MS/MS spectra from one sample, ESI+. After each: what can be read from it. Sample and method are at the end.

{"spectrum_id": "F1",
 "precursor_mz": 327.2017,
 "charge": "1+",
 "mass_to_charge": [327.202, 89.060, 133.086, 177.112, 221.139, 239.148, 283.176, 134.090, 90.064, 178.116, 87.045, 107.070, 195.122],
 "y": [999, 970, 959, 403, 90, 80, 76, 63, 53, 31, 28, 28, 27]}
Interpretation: Composition C14H31O8+; not identified further. tR 2.3 min.

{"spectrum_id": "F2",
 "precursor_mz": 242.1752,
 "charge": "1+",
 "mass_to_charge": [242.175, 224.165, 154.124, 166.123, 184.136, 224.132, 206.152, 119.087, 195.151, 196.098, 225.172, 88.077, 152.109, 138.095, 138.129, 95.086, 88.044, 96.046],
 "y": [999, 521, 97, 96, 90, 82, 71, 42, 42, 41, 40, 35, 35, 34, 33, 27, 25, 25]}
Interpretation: Composition C13H24NO3+; not identified further. tR 2.3 min.

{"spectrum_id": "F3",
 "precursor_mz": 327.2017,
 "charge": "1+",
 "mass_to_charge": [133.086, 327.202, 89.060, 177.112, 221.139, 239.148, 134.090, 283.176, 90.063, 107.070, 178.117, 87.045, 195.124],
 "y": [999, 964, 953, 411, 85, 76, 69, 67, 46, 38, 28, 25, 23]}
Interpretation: Composition C14H31O8+; not identified further. Likely class: Organooxygen compounds. tR 2.3 min.

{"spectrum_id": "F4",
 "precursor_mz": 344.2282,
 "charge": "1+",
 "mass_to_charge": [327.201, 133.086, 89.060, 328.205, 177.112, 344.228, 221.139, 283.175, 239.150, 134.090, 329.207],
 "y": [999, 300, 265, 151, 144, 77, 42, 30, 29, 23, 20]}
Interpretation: heptaethylene glycol, OCCOCCOCCOCCOCCOCCOCCO; C14H30O8, [M+NH4]+. No standard was run. tR 2.3 min.
Possible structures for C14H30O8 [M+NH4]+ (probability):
  heptaethylene glycol, OCCOCCOCCOCCOCCOCCOCCO (0.97)
  none of these (0.03)

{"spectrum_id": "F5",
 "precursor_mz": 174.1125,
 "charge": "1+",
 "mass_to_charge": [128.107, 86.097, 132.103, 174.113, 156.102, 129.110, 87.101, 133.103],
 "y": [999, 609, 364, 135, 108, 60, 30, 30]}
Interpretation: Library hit: N-acetyl-l-leucine; C8H15NO3; [M+H]+; CC(=O)NC(CC(C)C)C(=O)O. Isomers are not excluded. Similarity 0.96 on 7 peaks. tR 2.3 min.

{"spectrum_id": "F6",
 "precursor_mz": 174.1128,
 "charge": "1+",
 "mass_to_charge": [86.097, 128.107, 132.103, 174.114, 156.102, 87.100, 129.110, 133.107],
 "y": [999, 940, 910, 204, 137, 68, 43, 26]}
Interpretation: Neutral formula C8H15NO3 ([M+H]+); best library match N-acetyl-l-leucine, SMILES CC(=O)NC(CC(C)C)C(=O)O. Isomers are not excluded. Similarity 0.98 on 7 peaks. tR 2.4 min.

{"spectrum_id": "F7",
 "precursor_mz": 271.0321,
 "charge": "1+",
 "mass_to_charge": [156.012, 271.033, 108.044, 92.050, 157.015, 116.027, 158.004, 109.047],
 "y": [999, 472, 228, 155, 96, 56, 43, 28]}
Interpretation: Level 2: sulfamethizole | C9H10N4O2S2 | [M+H]+ | Cc1nnc(NS(=O)(=O)c2ccc(N)cc2)s1 Regioisomers cannot be ruled out by MS2. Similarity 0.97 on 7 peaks. tR 2.5 min.

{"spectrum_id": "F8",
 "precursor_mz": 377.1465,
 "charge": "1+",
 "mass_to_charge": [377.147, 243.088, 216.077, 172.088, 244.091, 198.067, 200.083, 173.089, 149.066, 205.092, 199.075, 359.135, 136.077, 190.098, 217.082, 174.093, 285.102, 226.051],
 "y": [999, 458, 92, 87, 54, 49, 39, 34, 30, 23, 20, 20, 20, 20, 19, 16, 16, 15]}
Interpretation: [M+H]+ of C17H20N4O6. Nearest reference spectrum Riboflavin, Cc1cc2nc3c(=O)[nH]c(=O)nc-3n(CC(O)C(O)C(O)CO)c2cc1C; the fit is partial, so an isomer is as likely. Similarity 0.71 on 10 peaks. tR 2.5 min.

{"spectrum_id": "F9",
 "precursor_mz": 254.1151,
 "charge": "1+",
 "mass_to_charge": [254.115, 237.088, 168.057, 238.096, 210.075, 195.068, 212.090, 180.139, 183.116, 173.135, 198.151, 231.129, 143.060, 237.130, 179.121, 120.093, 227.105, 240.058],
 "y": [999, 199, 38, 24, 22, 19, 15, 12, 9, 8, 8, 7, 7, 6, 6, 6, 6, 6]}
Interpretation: [M+H]+ of Triamterene (C12H11N7); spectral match. n1c(N)nc(N)c2nc(-c3ccccc3)c(N)nc12 A positional isomer or stereoisomer could give the same spectrum. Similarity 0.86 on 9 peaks. tR 2.5 min.

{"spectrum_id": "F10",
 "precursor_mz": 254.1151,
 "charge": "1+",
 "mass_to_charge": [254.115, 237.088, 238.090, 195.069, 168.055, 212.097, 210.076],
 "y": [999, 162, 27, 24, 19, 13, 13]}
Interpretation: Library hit: Triamterene; C12H11N7; [M+H]+; Nc1nc(N)c2nc(-c3ccccc3)c(N)nc2n1. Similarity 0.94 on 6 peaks. tR 2.5 min.

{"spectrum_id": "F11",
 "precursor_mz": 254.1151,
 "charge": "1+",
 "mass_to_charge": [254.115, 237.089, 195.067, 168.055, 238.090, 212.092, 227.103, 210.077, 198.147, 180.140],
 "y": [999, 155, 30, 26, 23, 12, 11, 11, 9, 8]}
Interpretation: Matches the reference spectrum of Triamterene. Formula C12H11N7, ion [M+H]+, structure Nc1nc(N)c2nc(-c3ccccc3)c(N)nc2n1. Isomers are not excluded. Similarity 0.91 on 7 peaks. tR 2.5 min.

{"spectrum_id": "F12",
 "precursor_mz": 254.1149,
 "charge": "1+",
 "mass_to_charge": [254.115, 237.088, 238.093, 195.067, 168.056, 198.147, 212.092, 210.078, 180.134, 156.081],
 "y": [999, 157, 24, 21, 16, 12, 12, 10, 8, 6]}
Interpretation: [M+H]+ of Triamterene (C12H11N7); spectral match. c1ccccc1-c1nc2c(N)nc(N)nc2nc1N. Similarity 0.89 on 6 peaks. tR 2.5 min.

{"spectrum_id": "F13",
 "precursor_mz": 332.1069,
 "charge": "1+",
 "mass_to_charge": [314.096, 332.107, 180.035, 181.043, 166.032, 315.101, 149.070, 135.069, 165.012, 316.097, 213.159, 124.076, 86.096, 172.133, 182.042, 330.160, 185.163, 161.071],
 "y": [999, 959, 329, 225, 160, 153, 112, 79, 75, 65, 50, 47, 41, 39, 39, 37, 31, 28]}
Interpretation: C16H18N3O3S+; most likely C16H17N3O3S as [M+H]+. No structure assigned. Likely class: Benzimidazoles. tR 2.5 min.
Possible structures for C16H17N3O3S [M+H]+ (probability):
  COc1ccc2nc(SCc3[nH]cc(C)c(=O)c3CO)[nH]c2c1 (in silico) (0.16)
  COc1ccc2nc(S(=O)Cc3[nH]cc(C)c(=O)c3C)[nH]c2c1 (0.05)
  none of these (0.79)

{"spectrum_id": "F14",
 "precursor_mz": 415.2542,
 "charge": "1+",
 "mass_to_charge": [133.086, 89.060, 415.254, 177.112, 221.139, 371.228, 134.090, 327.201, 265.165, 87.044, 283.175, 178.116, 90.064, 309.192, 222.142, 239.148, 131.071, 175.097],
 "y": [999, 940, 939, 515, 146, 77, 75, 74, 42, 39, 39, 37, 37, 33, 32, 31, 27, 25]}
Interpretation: C18H38O10, seen as [M+H]+. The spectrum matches Nonaethylene glycol, OCCOCCOCCOCCOCCOCCOCCOCCOCCO (MSI level 2). A positional isomer or stereoisomer could give the same spectrum. tR 2.6 min.

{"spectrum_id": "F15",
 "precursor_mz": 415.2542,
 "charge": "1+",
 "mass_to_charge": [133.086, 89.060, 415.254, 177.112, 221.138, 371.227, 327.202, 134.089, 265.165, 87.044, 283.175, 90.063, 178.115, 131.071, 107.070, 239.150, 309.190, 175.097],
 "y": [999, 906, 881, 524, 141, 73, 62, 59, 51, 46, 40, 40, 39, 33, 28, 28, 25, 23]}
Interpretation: Level 2: Nonaethylene glycol | C18H38O10 | [M+H]+ | OCCOCCOCCOCCOCCOCCOCCOCCOCCO. tR 2.6 min.

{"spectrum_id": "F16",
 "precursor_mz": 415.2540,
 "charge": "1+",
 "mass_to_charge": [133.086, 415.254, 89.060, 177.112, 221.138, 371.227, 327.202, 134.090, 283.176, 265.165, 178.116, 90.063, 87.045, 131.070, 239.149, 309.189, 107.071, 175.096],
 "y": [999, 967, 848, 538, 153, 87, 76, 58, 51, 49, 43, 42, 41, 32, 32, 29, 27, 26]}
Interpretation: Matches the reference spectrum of Nonaethylene glycol. Formula C18H38O10, ion [M+H]+, structure C(COCCOCCOCCOCCOCCO)OCCOCCOCCO. Stereochemistry is not determined. tR 2.6 min.

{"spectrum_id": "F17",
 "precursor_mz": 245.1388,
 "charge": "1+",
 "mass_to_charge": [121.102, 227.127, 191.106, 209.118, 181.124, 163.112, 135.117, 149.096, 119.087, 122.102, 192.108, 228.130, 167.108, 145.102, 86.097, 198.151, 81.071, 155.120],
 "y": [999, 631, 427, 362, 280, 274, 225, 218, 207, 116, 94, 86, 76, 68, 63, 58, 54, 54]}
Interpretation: C12H21O5+; most likely C12H20O5 as [M+H]+. No structure assigned. tR 2.6 min.

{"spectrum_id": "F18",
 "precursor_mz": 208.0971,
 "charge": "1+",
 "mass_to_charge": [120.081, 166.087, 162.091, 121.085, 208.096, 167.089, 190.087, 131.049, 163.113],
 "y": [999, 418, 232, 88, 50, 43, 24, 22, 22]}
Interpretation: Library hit: N-acetylphenylalanine; C11H13NO3; [M+H]+; c1cccc(CC(NC(C)=O)C(=O)O)c1. Stereochemistry is not determined. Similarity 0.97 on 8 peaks. tR 2.6 min.

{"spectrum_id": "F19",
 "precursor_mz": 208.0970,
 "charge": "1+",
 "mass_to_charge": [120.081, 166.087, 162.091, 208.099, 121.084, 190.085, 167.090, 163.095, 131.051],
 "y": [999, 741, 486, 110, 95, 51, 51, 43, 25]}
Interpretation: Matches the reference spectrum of N-acetylphenylalanine. Formula C11H13NO3, ion [M+H]+, structure c1cccc(CC(NC(C)=O)C(=O)O)c1. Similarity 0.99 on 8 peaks. tR 2.6 min.

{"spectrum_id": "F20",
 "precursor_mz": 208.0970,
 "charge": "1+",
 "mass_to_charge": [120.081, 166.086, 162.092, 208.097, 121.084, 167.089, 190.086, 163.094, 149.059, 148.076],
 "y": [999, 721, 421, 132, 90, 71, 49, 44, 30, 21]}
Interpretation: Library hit: N-acetylphenylalanine; C11H13NO3; [M+H]+; CC(=O)NC(Cc1ccccc1)C(=O)O. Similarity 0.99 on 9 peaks. tR 2.7 min.

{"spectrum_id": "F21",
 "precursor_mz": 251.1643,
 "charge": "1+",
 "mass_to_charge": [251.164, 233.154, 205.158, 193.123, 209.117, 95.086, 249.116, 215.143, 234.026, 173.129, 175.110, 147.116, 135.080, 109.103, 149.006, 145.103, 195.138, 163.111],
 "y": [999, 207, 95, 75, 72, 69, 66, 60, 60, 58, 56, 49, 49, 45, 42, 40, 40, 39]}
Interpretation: Composition C15H23O3+; not identified further. tR 2.7 min.

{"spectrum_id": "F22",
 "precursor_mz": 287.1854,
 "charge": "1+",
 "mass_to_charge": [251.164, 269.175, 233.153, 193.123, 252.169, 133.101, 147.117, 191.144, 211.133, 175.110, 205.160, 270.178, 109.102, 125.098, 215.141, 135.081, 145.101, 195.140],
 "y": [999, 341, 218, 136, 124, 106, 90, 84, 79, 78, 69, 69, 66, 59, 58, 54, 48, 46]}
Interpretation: C15H27O5+; most likely C15H26O5 as [M+H]+. No structure assigned. tR 2.7 min.

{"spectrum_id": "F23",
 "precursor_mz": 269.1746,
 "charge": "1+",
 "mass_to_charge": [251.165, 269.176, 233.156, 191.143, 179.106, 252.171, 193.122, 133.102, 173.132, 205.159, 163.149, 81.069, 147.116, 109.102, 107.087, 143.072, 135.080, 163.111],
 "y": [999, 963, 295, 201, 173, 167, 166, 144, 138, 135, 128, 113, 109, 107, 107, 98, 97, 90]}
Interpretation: Composition C15H25O4+; not identified further. May be an in-source fragment of F22. tR 2.7 min.

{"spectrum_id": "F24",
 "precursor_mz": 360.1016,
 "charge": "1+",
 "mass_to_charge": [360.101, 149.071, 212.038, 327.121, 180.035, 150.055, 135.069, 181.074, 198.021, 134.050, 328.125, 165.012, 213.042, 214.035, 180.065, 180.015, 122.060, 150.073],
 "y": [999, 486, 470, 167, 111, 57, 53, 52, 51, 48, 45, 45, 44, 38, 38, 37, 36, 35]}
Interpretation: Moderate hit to Omeprazole sulfide 5-carboxylic acid, c1c(OC)ccc2[nH]c(SCc3ncc(C(=O)O)c(OC)c3C)nc12; C17H17N3O4S as [M+H]+. The formula is firmer than the structure. tR 2.7 min.

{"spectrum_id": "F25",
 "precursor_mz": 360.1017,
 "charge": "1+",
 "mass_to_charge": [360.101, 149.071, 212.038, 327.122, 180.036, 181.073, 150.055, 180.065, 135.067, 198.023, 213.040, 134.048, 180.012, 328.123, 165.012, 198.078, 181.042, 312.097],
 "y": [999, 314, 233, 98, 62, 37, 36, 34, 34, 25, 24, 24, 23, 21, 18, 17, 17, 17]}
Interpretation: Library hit: Omeprazole sulfide 5-carboxylic acid; C17H17N3O4S; [M+H]+; COc1ccc2[nH]c(SCc3ncc(C(=O)O)c(OC)c3C)nc2c1. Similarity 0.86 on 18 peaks. tR 2.7 min.

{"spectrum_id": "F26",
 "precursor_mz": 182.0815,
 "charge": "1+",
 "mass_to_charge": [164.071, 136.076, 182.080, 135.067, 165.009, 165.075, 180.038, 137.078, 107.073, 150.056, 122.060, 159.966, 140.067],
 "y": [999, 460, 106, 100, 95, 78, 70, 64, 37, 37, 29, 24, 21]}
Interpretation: C9H12NO3+; most likely C9H11NO3 as [M+H]+. No structure assigned. tR 2.8 min.

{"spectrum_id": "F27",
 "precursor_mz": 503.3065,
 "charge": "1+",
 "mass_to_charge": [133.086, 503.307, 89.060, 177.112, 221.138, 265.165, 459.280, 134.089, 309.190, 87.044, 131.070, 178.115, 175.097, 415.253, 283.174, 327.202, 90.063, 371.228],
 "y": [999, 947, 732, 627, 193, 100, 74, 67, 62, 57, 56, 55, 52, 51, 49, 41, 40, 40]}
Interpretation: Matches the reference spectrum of undecaethylene glycol. Formula C22H46O12, ion [M+H]+, structure OCCOCCOCCOCCOCCOCCOCCOCCOCCOCCOCCO. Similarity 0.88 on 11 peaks. tR 2.8 min.

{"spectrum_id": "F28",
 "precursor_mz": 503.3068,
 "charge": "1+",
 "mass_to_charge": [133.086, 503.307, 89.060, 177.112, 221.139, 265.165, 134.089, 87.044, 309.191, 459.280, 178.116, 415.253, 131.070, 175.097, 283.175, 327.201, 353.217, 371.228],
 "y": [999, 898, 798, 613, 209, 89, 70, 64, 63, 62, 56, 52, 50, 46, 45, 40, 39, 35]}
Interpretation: Level 2: undecaethylene glycol | C22H46O12 | [M+H]+ | OCCOCCOCCOCCOCCOCCOCCOCCOCCOCCOCCO. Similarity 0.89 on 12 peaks. tR 2.8 min.

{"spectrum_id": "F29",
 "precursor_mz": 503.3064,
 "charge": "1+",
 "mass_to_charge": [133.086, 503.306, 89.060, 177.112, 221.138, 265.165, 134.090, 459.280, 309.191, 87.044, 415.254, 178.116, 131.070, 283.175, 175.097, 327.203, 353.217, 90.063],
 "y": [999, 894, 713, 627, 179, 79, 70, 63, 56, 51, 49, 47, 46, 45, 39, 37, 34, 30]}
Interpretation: Neutral formula C22H46O12 ([M+H]+); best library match undecaethylene glycol, SMILES OCCOCCOCCOCCOCCOCCOCCOCCOCCOCCOCCO. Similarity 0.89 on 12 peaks. tR 2.8 min.

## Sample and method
Organism: Homo sapiens
Acquired on: maXis impact HD
Sample: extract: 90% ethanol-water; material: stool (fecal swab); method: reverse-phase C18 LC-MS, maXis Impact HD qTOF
Title: American Gut Phase 1 - Metabolomics
